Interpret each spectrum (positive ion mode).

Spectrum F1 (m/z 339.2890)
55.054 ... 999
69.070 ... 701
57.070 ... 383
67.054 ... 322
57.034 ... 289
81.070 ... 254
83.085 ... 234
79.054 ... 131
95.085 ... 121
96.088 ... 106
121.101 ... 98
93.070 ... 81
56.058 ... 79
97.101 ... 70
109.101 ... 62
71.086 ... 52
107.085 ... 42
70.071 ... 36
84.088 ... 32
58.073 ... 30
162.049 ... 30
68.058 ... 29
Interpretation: Ion formula C21H39O3+; adduct and structure open. Observed at 150 s.
Peak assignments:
- 121.101: C9H13+
- 109.101: C8H13+
- 107.085: C8H11+
- 97.101: C7H13+
- 95.085: C7H11+
- 93.070: C7H9+
- 83.085: C6H11+
- 81.070: C6H9+
- 79.054: C6H7+
- 71.086: C5H11+
- 69.070: C5H9+
- 67.054: C5H7+
- 57.070: C4H9+
- 57.034: C3H5O+
- 55.054: C4H7+

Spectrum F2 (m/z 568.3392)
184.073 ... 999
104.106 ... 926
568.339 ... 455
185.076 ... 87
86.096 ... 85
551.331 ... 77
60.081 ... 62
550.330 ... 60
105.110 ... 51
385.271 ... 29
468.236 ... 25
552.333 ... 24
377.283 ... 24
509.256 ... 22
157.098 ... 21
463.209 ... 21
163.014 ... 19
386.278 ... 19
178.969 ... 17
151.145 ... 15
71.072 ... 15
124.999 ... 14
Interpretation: lysophosphatidylcholine; LPC 22:6; C30H50NO7P; [M+H]+. Observed at 112 s.
Peak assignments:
- 568.339: C30H51NO7P+ precursor
- 550.330: C30H49NO6P+ (H2O lost)
- 184.073: C5H15NO4P+
- 104.106: C5H14NO+
- 86.096: C5H12N+
- 60.081: C3H10N+

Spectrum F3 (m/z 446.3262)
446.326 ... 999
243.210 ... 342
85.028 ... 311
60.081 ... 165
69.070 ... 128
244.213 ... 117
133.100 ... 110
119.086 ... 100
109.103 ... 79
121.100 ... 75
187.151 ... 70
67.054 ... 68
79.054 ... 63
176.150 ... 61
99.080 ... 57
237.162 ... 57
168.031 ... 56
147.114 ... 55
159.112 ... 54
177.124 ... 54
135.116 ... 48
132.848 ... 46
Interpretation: Ion formula C27H44NO4+; adduct and structure open. Observed at 91 s.
Peak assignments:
- 446.326: C27H44NO4+ precursor
- 243.210: C18H27+
- 135.116: C10H15+
- 133.100: C10H13+
- 119.086: C9H11+
- 99.080: C6H11O+
- 85.028: C4H5O2+
- 79.054: C6H7+
- 69.070: C5H9+
- 67.054: C5H7+
- 60.081: C3H10N+

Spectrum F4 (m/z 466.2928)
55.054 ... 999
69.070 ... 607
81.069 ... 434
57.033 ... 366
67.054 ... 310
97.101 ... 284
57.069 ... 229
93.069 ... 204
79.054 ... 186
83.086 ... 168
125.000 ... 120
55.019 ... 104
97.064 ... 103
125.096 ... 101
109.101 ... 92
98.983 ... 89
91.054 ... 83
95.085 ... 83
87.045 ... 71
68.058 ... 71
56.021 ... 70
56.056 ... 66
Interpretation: Ion formula C22H45NO7P+; adduct and structure open. Class: Glycerophospholipids. Observed at 114 s.
Peak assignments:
- 125.096: C8H13O+
- 125.000: C2H6O4P+
- 109.101: C8H13+
- 97.101: C7H13+
- 97.064: C6H9O+
- 95.085: C7H11+
- 91.054: C7H7+
- 87.045: C4H7O2+
- 83.086: C6H11+
- 81.069: C6H9+
- 79.054: C6H7+
- 69.070: C5H9+
- 67.054: C5H7+
- 57.069: C4H9+
- 57.033: C3H5O+
- 55.054: C4H7+
- 55.019: C3H3O+

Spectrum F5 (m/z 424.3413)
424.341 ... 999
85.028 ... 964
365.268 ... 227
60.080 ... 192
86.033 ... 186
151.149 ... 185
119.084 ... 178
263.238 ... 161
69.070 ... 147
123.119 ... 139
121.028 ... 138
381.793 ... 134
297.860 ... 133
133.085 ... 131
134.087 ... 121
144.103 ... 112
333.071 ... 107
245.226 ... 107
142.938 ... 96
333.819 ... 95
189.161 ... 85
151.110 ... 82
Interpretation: acylcarnitine; CAR 18:2; C25H45NO4; [M+H]+. Observed at 132 s.
Peak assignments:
- 424.341: C25H46NO4+ precursor
- 365.268: C22H37O4+ (C3H9N lost)
- 245.226: C18H29+ (C7H17NO4 lost)
- 151.149: C11H19+
- 144.103: C7H14NO2+
- 121.028: C7H5O2+
- 85.028: C4H5O2+
- 69.070: C5H9+
- 60.080: C3H10N+

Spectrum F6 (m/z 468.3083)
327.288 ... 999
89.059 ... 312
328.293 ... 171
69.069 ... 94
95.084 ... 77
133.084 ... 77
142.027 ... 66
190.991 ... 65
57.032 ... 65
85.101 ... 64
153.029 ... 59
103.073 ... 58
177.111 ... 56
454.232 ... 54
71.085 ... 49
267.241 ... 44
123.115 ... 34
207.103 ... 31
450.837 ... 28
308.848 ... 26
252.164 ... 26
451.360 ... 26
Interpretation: Level 3: LPE 17:0 | C22H46NO7P | [M+H]+. Observed at 164 s.
Peak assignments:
- 327.288: C20H39O3+ (C2H8NO4P lost)
- 142.027: C2H9NO4P+
- 89.059: C4H9O2+
- 85.101: C6H13+
- 71.085: C5H11+
- 69.069: C5H9+

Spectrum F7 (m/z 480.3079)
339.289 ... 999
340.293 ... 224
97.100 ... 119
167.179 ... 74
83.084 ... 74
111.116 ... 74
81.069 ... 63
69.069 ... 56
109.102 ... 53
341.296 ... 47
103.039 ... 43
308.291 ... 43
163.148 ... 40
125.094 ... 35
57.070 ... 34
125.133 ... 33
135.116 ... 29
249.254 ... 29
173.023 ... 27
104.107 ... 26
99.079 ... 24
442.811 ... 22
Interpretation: [M+H]+ of LPE 18:1, C23H46NO7P (rule-based lipid annotation). Observed at 136 s.
Peak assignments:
- 339.289: C21H39O3+ (C2H8NO4P lost)
- 167.179: C12H23+
- 109.102: C8H13+
- 103.039: C4H7O3+
- 97.100: C7H13+
- 81.069: C6H9+

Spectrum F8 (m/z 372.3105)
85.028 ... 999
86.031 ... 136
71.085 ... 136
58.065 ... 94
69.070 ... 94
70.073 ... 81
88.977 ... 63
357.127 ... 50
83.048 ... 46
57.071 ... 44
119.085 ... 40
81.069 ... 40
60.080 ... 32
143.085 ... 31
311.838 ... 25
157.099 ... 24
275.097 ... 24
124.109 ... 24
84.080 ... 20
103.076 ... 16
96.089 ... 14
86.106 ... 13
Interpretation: Ion formula C21H42NO4+; adduct and structure open. Class: Fatty Acyls. Observed at 59 s.
Peak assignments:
- 119.085: C9H11+
- 85.028: C4H5O2+
- 83.048: C5H7O+
- 71.085: C5H11+
- 69.070: C5H9+
- 58.065: C3H8N+

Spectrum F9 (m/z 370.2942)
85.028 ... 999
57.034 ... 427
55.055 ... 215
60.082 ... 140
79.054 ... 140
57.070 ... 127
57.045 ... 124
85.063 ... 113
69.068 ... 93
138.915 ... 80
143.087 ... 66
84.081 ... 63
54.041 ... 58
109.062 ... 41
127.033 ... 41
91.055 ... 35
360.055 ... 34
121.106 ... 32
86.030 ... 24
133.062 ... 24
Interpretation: Ion formula C21H40NO4+; adduct and structure open. Observed at 62 s.
Peak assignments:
- 85.028: C4H5O2+
- 84.081: C5H10N+
- 79.054: C6H7+
- 60.082: C3H10N+
- 57.070: C4H9+
- 57.034: C3H5O+
- 55.055: C4H7+

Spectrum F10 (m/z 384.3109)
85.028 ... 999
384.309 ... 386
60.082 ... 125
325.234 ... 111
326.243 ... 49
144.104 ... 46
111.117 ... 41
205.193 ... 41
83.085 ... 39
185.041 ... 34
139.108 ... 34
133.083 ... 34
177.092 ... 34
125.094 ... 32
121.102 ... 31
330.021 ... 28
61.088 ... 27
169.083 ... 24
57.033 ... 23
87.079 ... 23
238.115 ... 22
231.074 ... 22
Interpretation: Fragments are those of a acylcarnitine. Mass fits CAR 15:1, C22H41NO4, as [M+H]+. Observed at 79 s.
Peak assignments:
- 384.309: C22H42NO4+ precursor
- 111.117: C8H15+
- 85.028: C4H5O2+
- 60.082: C3H10N+

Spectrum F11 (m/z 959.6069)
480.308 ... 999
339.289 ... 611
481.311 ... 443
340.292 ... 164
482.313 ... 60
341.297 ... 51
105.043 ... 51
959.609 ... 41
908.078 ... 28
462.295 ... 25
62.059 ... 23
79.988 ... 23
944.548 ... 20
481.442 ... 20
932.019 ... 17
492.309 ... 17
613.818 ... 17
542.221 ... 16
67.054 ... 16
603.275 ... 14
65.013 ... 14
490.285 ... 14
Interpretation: Ion formula C46H93N2O14P2+; adduct and structure open. Class: Glycerophospholipids. Observed at 152 s.
Peak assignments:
- 959.609: C46H93N2O14P2+ precursor
- 339.289: C21H39O3+

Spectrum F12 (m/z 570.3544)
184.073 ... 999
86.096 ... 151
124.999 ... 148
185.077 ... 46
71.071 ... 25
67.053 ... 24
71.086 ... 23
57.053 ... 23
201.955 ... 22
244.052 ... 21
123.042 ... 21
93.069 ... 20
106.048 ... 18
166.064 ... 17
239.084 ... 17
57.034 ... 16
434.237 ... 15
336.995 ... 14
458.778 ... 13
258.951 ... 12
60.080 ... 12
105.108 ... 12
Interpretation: Ion formula C30H53NO7P+; adduct and structure open. Class: Glycerophospholipids. Observed at 123 s.
Peak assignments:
- 184.073: C5H15NO4P+
- 124.999: C2H6O4P+
- 86.096: C5H12N+

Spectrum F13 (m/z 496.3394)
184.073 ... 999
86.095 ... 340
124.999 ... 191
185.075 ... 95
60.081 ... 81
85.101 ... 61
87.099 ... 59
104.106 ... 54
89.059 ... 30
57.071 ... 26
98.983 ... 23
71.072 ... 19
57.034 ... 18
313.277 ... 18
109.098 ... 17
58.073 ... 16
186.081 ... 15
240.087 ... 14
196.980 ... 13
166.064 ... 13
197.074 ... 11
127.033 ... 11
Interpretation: Lipid: LPC 16:0 (C24H50NO7P, [M+H]+). Observed at 125 s.
Peak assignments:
- 184.073: C5H15NO4P+
- 124.999: C2H6O4P+
- 104.106: C5H14NO+
- 86.095: C5H12N+
- 85.101: C6H13+
- 60.081: C3H10N+

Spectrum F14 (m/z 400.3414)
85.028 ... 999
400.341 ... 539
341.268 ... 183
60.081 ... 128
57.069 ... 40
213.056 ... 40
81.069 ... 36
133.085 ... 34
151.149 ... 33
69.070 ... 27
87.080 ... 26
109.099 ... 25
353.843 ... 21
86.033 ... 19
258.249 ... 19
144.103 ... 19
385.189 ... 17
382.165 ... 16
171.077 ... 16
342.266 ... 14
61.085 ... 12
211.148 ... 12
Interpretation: [M+H]+ of CAR 16:0, C23H45NO4 (rule-based lipid annotation). Observed at 121 s.
Peak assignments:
- 400.341: C23H46NO4+ precursor
- 341.268: C20H37O4+ (C3H9N lost)
- 85.028: C4H5O2+
- 60.081: C3H10N+
- 57.069: C4H9+

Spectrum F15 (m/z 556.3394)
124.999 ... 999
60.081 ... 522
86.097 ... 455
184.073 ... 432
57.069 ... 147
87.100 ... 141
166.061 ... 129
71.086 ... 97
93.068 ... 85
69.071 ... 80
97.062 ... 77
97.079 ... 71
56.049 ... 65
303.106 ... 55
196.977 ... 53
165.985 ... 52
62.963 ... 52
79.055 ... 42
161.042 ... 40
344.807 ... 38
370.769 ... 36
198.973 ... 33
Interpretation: Lipid: LPC 21:5 (C29H50NO7P, [M+H]+). Observed at 91 s.
Peak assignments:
- 184.073: C5H15NO4P+
- 86.097: C5H12N+
- 79.055: C6H7+
- 71.086: C5H11+
- 60.081: C3H10N+
- 57.069: C4H9+
- 56.049: C3H6N+

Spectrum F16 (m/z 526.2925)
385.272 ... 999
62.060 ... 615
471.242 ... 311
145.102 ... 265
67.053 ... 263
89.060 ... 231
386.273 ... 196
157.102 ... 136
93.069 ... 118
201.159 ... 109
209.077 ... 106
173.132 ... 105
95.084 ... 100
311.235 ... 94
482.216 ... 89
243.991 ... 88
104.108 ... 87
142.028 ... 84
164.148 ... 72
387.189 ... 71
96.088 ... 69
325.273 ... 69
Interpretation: lysophosphatidylethanolamine; LPE 22:6; C27H44NO7P; [M+H]+. Observed at 111 s.
Peak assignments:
- 385.272: C25H37O3+ (C2H8NO4P lost)
- 325.273: C20H37O3+
- 173.132: C13H17+
- 157.102: C12H13+
- 62.060: C2H8NO+

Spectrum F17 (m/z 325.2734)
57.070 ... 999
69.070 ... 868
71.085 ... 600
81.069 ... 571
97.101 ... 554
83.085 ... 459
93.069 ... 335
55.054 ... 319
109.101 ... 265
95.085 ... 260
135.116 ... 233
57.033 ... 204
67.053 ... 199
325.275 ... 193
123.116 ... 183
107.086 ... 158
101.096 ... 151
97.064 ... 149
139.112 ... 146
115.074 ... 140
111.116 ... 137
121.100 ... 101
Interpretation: Ion formula C20H37O3+; adduct and structure open. May be an in-source fragment. Observed at 111 s.
Peak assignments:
- 325.275: C20H37O3+ precursor
- 139.112: C9H15O+ (C11H22O2 lost)
- 135.116: C10H15+ (C10H22O3 lost)
- 123.116: C9H15+
- 115.074: C6H11O2+
- 111.116: C8H15+
- 109.101: C8H13+
- 107.086: C8H11+
- 101.096: C6H13O+
- 97.101: C7H13+
- 95.085: C7H11+
- 83.085: C6H11+
- 81.069: C6H9+
- 71.085: C5H11+
- 69.070: C5H9+
- 67.053: C5H7+
- 57.070: C4H9+
- 57.033: C3H5O+
- 55.054: C4H7+

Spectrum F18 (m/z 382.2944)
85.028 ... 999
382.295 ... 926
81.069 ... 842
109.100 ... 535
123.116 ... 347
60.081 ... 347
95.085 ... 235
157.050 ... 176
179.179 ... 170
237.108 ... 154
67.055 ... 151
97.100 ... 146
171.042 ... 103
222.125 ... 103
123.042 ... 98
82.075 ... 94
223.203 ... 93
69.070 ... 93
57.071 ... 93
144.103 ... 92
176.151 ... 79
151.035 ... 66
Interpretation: Fragments are those of a acylcarnitine. Mass fits CAR 15:2, C22H39NO4, as [M+H]+. Observed at 60 s.
Peak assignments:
- 382.295: C22H40NO4+ precursor
- 222.125: C13H18O3+•
- 179.179: C13H23+
- 157.050: C7H9O4+
- 144.103: C7H14NO2+
- 123.116: C9H15+
- 109.100: C8H13+
- 97.100: C7H13+
- 95.085: C7H11+
- 85.028: C4H5O2+
- 81.069: C6H9+
- 69.070: C5H9+
- 67.055: C5H7+
- 60.081: C3H10N+
- 57.071: C4H9+

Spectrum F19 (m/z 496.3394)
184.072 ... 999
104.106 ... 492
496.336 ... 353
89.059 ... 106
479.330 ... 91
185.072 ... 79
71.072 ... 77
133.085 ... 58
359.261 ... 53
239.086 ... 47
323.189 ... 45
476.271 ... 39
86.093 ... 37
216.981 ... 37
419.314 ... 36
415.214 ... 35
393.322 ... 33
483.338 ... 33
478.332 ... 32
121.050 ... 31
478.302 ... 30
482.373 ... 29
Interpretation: Level 3: LPC 16:0 | C24H50NO7P | [M+H]+. Observed at 148 s.
Peak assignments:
- 496.336: C24H51NO7P+ precursor
- 184.072: C9H12O4+•
- 104.106: C5H14NO+

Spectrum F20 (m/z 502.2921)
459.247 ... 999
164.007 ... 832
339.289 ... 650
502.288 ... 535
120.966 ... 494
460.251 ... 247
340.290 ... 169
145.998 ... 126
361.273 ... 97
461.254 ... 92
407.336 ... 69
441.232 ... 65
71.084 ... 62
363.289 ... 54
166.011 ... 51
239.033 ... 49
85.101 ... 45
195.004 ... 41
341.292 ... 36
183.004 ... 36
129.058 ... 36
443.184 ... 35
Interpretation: Level 3: C23H46NO7P | [M+Na]+ | LPE 18:1 or isomer. Class: lysophosphatidylethanolamine. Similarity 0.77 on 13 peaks. Observed at 149 s.
Peak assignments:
- 502.288: C23H46NNaO7P+ precursor
- 459.247: C21H41NaO7P+ (C2H5N lost)
- 164.007: C2H8NNaO4P+
- 145.998: C2H6NNaO3P+
- 85.101: C6H13+

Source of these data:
Source: Tunicata
Mass spectrometer: 6545 Q-TOF LC/MS
Study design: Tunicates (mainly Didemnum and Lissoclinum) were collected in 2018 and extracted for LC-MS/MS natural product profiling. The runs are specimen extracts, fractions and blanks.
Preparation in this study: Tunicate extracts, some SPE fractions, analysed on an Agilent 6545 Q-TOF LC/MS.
Material: tunicate
Method: Agilent 6545 Q-TOF LC/MS
Data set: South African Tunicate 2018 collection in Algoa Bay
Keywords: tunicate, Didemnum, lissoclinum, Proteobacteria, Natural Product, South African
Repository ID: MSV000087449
